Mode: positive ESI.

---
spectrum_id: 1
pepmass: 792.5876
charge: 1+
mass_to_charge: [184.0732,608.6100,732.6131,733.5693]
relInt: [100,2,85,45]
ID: [M+H]+ of PC O-38:6, C46H82NO7P (rule-based lipid annotation). Elutes at 1170 s.
Peaks:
184.0732 = C5H15NO4P+

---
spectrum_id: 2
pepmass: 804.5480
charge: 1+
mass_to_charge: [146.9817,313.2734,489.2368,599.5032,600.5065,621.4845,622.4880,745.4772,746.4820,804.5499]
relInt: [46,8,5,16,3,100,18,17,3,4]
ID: C44H80NNaO8P+; most likely C44H80NO8P as [M+Na]+. No structure assigned. Class: Glycerophospholipids. Elutes at 1123 s.
Peaks:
804.5499 = precursor
745.4772 = C41H71NaO8P+
599.5032 = C39H67O4+
489.2368 = C25H39NaO6P+
313.2734 = C19H37O3+
146.9817 = C2H5NaO4P+

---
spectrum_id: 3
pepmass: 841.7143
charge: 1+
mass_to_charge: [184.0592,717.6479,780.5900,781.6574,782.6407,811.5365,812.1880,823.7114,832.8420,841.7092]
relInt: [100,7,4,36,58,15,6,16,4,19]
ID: Not annotated. Elutes at 1423 s.

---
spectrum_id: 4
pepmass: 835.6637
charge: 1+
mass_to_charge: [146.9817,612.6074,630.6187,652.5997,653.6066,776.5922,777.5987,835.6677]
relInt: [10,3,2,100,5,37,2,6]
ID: Lipid SM 42:2;O2 (C47H93N2O6P, [M+Na]+); chains and positions are not fixed. Elutes at 1408 s.
Peaks:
835.6677 = precursor
776.5922 = C44H84NNaO6P+
146.9817 = C2H5NaO4P+

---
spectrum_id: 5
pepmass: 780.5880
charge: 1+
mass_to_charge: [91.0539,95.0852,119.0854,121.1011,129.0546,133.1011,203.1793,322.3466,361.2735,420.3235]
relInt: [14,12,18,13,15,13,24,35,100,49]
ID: Ion formula C45H83NO7P+; adduct and structure open. Class: Glycerophospholipids. Elutes at 1385 s.
Peaks:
420.3235 = C22H47NO4P+
361.2735 = C23H37O3+
322.3466 = C22H44N+
203.1793 = C15H23+
133.1011 = C10H13+
129.0546 = C6H9O3+
121.1011 = C9H13+
119.0854 = C9H11+
95.0852 = C7H11+
91.0539 = C7H7+

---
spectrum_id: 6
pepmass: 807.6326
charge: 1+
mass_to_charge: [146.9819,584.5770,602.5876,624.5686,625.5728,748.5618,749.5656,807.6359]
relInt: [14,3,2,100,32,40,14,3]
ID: Lipid SM 40:2;O2 (C45H89N2O6P, [M+Na]+); chains and positions are not fixed. Elutes at 1320 s.
Peaks:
807.6359 = precursor
748.5618 = C42H80NNaO6P+
146.9819 = C2H5NaO4P+

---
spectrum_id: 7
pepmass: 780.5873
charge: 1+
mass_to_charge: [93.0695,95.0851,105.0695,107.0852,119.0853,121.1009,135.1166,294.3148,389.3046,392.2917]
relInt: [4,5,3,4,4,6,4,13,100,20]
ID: Ion formula C45H83NO7P+; adduct and structure open. Class: Glycerophospholipids. Elutes at 1369 s.
Peaks:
392.2917 = C20H43NO4P+
389.3046 = C25H41O3+
294.3148 = C20H40N+
121.1009 = C9H13+
119.0853 = C9H11+
95.0851 = C7H11+
93.0695 = C7H9+

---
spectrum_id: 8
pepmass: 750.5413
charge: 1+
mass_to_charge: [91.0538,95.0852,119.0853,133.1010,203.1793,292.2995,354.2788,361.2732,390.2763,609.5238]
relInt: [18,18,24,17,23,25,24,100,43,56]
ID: C43H77NO7P+; most likely C43H76NO7P as [M+H]+. No structure assigned. Class: Glycerophospholipids. Elutes at 1203 s.
Peaks:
609.5238 = C41H69O3+
390.2763 = C20H41NO4P+
361.2732 = C23H37O3+
354.2788 = C24H36NO+
292.2995 = C20H38N+
203.1793 = C15H23+
133.1010 = C10H13+
119.0853 = C9H11+
95.0852 = C7H11+
91.0538 = C7H7+

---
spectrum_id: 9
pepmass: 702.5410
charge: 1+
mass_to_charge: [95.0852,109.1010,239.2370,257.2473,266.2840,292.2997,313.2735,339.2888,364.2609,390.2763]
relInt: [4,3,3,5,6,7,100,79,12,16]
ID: Ion formula C39H77NO7P+; adduct and structure open. Class: Glycerophospholipids. Elutes at 1306 s.
Peaks:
390.2763 = C20H41NO4P+
364.2609 = C18H39NO4P+
339.2888 = C21H39O3+
313.2735 = C19H37O3+
292.2997 = C20H38N+
266.2840 = C18H36N+
257.2473 = C16H33O2+
95.0852 = C7H11+

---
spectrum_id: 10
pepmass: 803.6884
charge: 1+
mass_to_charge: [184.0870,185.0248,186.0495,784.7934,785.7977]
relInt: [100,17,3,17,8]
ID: Unassigned. Elutes at 1425 s.

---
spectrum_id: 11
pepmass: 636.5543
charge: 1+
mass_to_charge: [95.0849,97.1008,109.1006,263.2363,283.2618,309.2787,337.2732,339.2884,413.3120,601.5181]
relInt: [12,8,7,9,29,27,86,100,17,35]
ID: Level 3: DG 18:1_18:2 | C39H70O5 | [M+NH4]+. Elutes at 1349 s.
Peaks:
601.5181 = C39H69O4+
339.2884 = C21H39O3+
337.2732 = C21H37O3+
309.2787 = C20H37O2+
283.2618 = C18H35O2+
263.2363 = C18H31O+
109.1006 = C8H13+
97.1008 = C7H13+
95.0849 = C7H11+

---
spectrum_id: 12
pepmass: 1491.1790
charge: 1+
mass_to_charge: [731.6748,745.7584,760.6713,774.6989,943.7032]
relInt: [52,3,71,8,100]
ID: Unknown. Elutes at 1226 s.

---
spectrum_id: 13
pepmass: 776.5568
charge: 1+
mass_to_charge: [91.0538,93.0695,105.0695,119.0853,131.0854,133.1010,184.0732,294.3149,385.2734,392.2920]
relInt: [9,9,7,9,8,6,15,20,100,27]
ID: Ion formula C45H79NO7P+; adduct and structure open. Class: Glycerophospholipids. Elutes at 1291 s.
Peaks:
392.2920 = C20H43NO4P+
385.2734 = C25H37O3+
294.3149 = C20H40N+
184.0732 = C5H15NO4P+
133.1010 = C10H13+
131.0854 = C10H11+
119.0853 = C9H11+
105.0695 = C8H9+
93.0695 = C7H9+
91.0538 = C7H7+

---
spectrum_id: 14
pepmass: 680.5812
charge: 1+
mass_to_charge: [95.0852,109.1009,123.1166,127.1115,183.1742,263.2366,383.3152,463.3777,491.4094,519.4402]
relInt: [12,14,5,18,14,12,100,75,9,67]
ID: [M+NH4]+ of TG 38:2, C41H74O6 (rule-based lipid annotation). Sum composition; the individual chains are not resolved. Elutes at 1429 s.
Peaks:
519.4402 = C33H59O4+
491.4094 = C31H55O4+
463.3777 = C29H51O4+
383.3152 = C23H43O4+
263.2366 = C18H31O+
183.1742 = C12H23O+
127.1115 = C8H15O+
123.1166 = C9H15+
109.1009 = C8H13+
95.0852 = C7H11+

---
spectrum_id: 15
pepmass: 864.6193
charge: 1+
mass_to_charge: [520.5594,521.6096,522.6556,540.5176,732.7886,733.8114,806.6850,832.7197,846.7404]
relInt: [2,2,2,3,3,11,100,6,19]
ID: Unassigned. Elutes at 1104 s.

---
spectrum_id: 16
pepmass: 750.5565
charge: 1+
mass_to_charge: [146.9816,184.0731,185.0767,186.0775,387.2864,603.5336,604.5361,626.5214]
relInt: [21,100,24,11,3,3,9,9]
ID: No confident match or formula. Elutes at 1270 s.

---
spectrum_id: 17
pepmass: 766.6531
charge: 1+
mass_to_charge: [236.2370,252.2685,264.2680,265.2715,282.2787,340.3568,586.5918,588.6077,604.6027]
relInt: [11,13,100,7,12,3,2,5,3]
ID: C46H88NO7+; most likely C46H89NO8 as [M+H-H2O]+. No structure assigned. Class: Sphingolipids. Elutes at 1413 s.
Peaks:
588.6077 = C40H78NO+
282.2787 = C18H36NO+
264.2680 = C18H34N+
252.2685 = C17H34N+
236.2370 = C16H30N+

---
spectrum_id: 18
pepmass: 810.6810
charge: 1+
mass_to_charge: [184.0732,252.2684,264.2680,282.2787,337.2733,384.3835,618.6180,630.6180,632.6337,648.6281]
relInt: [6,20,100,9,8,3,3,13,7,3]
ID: Lipid: HexCer 18:1;O2/24:1 (C48H91NO8, [M+H]+). Elutes at 1453 s.
Peaks:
632.6337 = C42H82NO2+
630.6180 = C42H80NO2+
337.2733 = C21H37O3+
282.2787 = C18H36NO+
264.2680 = C18H34N+
252.2684 = C17H34N+

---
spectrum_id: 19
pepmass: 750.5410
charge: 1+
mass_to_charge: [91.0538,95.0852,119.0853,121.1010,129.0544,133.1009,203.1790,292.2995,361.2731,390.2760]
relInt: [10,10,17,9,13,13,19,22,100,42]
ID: Ion formula C43H77NO7P+; adduct and structure open. Class: Glycerophospholipids. Elutes at 1232 s.
Peaks:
390.2760 = C20H41NO4P+
361.2731 = C23H37O3+
292.2995 = C20H38N+
203.1790 = C15H23+
133.1009 = C10H13+
129.0544 = C6H9O3+
121.1010 = C9H13+
119.0853 = C9H11+
95.0852 = C7H11+
91.0538 = C7H7+

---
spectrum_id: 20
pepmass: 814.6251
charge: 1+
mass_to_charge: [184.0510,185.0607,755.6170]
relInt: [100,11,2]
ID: No confident match or formula. Elutes at 1269 s.

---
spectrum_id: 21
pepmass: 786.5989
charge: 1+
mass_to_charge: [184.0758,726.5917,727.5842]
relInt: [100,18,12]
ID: Ion formula C44H85NO8P+; adduct and structure open. Class: Glycerophospholipids. Elutes at 1295 s.
Peaks:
184.0758 = C12H10NO+

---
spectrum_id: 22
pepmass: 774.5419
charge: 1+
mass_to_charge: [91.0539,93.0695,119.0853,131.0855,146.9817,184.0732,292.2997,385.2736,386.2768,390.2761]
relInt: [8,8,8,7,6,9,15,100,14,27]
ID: Ion formula C45H77NO7P+; adduct and structure open. Class: Glycerophospholipids. Elutes at 1192 s.
Peaks:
390.2761 = C20H41NO4P+
385.2736 = C25H37O3+
292.2997 = C20H38N+
184.0732 = C5H15NO4P+
131.0855 = C10H11+
119.0853 = C9H11+
93.0695 = C7H9+
91.0539 = C7H7+

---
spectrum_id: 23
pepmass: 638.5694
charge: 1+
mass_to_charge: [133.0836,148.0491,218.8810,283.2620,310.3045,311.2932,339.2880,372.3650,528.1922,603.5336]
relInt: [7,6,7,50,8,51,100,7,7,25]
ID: Fragments are those of a diacylglycerol. Mass fits DG 18:1_18:1, C39H72O5, as [M+NH4]+. Elutes at 1404 s.
Peaks:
603.5336 = C39H71O4+
339.2880 = C21H39O3+
311.2932 = C20H39O2+
283.2620 = C18H35O2+

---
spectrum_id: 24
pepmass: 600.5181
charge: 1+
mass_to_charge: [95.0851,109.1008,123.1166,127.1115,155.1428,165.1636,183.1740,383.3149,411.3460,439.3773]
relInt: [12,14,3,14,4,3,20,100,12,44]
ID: Level 3: TG 32:0 | C35H66O6 | [M+NH4]+. Elutes at 1342 s.
Peaks:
439.3773 = C27H51O4+
411.3460 = C25H47O4+
383.3149 = C23H43O4+
183.1740 = C12H23O+
127.1115 = C8H15O+
109.1008 = C8H13+
95.0851 = C7H11+

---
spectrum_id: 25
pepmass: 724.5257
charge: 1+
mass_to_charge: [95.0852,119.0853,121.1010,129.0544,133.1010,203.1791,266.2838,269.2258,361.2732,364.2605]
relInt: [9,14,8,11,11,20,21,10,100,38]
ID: Ion formula C41H75NO7P+; adduct and structure open. Class: Glycerophospholipids. Elutes at 1214 s.
Peaks:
364.2605 = C18H39NO4P+
361.2732 = C23H37O3+
269.2258 = C20H29+
266.2838 = C18H36N+
203.1791 = C15H23+
133.1010 = C10H13+
129.0544 = C6H9O3+
121.1010 = C9H13+
119.0853 = C9H11+
95.0852 = C7H11+

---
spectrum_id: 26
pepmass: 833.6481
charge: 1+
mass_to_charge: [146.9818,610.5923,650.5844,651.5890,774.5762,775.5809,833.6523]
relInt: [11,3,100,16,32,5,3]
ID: C47H91N2NaO6P+; most likely C47H91N2O6P as [M+Na]+. No structure assigned. Class: Sphingolipids. Elutes at 1331 s.
Peaks:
833.6523 = precursor
774.5762 = C44H82NNaO6P+
146.9818 = C2H5NaO4P+

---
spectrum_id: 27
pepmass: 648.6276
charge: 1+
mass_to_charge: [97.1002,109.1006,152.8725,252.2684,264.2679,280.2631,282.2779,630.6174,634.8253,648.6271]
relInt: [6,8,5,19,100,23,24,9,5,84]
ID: Head-group and chain ions give ceramide: Cer 18:1;O2/24:1, C42H81NO3, [M+H]+. Double-bond positions are not determined. Elutes at 1470 s.
Peaks:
648.6271 = precursor
630.6174 = C42H80NO2+
282.2779 = C18H36NO+
280.2631 = C18H34NO+
264.2679 = C18H34N+
252.2684 = C17H34N+
109.1006 = C8H13+
97.1002 = C7H13+

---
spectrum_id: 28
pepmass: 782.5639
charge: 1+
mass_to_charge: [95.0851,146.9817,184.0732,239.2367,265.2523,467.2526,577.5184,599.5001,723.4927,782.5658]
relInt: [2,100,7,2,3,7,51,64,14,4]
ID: Lipid PC 34:1 (C42H82NO8P, [M+Na]+); chains and positions are not fixed. Elutes at 1234 s.
Peaks:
782.5658 = precursor
723.4927 = C39H73NaO8P+
577.5184 = C37H69O4+
467.2526 = C23H41NaO6P+
146.9817 = C2H5NaO4P+

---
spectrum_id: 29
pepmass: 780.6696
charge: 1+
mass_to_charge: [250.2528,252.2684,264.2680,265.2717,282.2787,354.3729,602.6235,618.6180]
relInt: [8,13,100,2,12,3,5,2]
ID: C47H90NO7+; most likely C47H91NO8 as [M+H-H2O]+. No structure assigned. Class: Sphingolipids. Elutes at 1443 s.
Peaks:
602.6235 = C41H80NO+
282.2787 = C18H36NO+
264.2680 = C18H34N+
252.2684 = C17H34N+
250.2528 = C17H32N+

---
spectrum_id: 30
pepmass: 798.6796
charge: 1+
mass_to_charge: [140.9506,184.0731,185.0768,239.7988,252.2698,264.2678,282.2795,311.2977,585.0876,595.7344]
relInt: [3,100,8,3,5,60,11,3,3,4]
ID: hexosylceramide; HexCer 18:1;O2/23:0; C47H91NO8; [M+H]+. Double-bond positions are not determined. Elutes at 1443 s.
Peaks:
282.2795 = C18H36NO+
264.2678 = C18H34N+

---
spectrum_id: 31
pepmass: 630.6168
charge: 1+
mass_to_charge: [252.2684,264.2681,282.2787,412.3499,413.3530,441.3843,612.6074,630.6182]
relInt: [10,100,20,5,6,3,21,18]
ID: Ion formula C42H80NO2+; adduct and structure open. Class: Sphingolipids. Elutes at 1412 s.
Peaks:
630.6182 = precursor
612.6074 = C42H78NO+
282.2787 = C18H36NO+
264.2681 = C18H34N+
252.2684 = C17H34N+

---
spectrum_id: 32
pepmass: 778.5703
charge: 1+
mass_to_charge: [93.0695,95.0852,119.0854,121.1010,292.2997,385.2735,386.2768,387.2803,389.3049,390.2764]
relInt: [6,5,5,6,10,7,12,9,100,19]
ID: Ion formula C45H81NO7P+; adduct and structure open. Class: Glycerophospholipids. Elutes at 1298 s.
Peaks:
390.2764 = C20H41NO4P+
389.3049 = C25H41O3+
385.2735 = C25H37O3+
292.2997 = C20H38N+
121.1010 = C9H13+
119.0854 = C9H11+
95.0852 = C7H11+
93.0695 = C7H9+

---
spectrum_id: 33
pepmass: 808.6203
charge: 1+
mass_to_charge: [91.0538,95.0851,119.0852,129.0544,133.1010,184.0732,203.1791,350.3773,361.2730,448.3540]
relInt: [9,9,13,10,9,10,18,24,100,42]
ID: Ion formula C47H87NO7P+; adduct and structure open. Class: Glycerophospholipids. Elutes at 1447 s.
Peaks:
448.3540 = C24H51NO4P+
361.2730 = C23H37O3+
350.3773 = C24H48N+
203.1791 = C15H23+
184.0732 = C5H15NO4P+
133.1010 = C10H13+
129.0544 = C6H9O3+
119.0852 = C9H11+
95.0851 = C7H11+
91.0538 = C7H7+

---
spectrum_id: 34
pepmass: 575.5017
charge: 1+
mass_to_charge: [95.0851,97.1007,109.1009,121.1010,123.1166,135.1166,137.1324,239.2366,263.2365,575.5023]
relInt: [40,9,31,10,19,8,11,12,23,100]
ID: Ion formula C37H67O4+; adduct and structure open. Class: Glycerolipids. Elutes at 1347 s.
Peaks:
575.5023 = precursor
263.2365 = C18H31O+
239.2366 = C16H31O+
137.1324 = C10H17+
135.1166 = C10H15+
123.1166 = C9H15+
121.1010 = C9H13+
109.1009 = C8H13+
97.1007 = C7H13+
95.0851 = C7H11+

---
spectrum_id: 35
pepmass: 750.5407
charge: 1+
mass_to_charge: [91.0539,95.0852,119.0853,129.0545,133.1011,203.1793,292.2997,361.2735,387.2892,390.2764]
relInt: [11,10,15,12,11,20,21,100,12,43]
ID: Ion formula C43H77NO7P+; adduct and structure open. Class: Glycerophospholipids. Elutes at 1222 s.
Peaks:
390.2764 = C20H41NO4P+
387.2892 = C25H39O3+
361.2735 = C23H37O3+
292.2997 = C20H38N+
203.1793 = C15H23+
133.1011 = C10H13+
129.0545 = C6H9O3+
119.0853 = C9H11+
95.0852 = C7H11+
91.0539 = C7H7+

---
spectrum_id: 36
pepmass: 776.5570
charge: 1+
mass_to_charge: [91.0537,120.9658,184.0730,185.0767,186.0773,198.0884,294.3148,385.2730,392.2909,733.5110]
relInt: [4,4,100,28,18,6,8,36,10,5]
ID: Ion formula C45H79NO7P+; adduct and structure open. Class: Glycerophospholipids. Elutes at 1302 s.
Peaks:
392.2909 = C20H43NO4P+
385.2730 = C25H37O3+
294.3148 = C20H40N+
198.0884 = C6H17NO4P+
184.0730 = C5H15NO4P+

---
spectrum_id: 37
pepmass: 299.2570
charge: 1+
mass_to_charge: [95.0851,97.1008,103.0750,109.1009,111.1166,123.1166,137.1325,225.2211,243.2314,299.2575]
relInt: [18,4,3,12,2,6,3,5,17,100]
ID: Ion formula C18H35O3+; adduct and structure open. Class: Glycerolipids. Elutes at 1366 s.
Peaks:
299.2575 = precursor
243.2314 = C15H31O2+
225.2211 = C15H29O+
137.1325 = C10H17+
123.1166 = C9H15+
111.1166 = C8H15+
109.1009 = C8H13+
103.0750 = C5H11O2+
97.1008 = C7H13+
95.0851 = C7H11+

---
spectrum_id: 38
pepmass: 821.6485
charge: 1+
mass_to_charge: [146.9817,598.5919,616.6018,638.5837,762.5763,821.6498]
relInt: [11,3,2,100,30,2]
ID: C46H91N2NaO6P+; most likely C46H91N2O6P as [M+Na]+. No structure assigned. Class: Sphingolipids. Elutes at 1360 s.
Peaks:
821.6498 = precursor
762.5763 = C43H82NNaO6P+
146.9817 = C2H5NaO4P+

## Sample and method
Sample origin: Homo sapiens
Mass spectrometer: LTQ Velos ETD
Method: LC-MS/MS lipidomics positive mode
Clinical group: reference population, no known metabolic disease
Material: blood plasma
Data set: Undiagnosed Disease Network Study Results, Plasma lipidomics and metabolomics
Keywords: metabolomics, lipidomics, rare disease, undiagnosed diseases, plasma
